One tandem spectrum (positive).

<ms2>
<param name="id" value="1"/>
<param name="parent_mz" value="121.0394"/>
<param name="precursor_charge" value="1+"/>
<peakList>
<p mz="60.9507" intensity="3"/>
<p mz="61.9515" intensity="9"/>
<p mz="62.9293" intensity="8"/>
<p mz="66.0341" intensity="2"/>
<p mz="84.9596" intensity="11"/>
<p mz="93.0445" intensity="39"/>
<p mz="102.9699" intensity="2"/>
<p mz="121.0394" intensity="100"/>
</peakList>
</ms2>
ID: Ion formula C6H5N2O+; adduct and structure open. tR 22 s.
Peak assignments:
  66.0341 C4H4N+
  93.0445 C5H5N2+
  121.0394 precursor
Structure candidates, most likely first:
  Urocanic acid, O=C(O)C=Cc1cnc[nH]1 as [M+H-H2O]+ 0.16
  2-formylpyrrole-1-carbonitrile, N#Cn1cccc1C=O as [M+H]+ 0.03
  none of these 0.81

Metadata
Source given for the study: environmental samples
Mass spectrometer: Q Exactive
Method: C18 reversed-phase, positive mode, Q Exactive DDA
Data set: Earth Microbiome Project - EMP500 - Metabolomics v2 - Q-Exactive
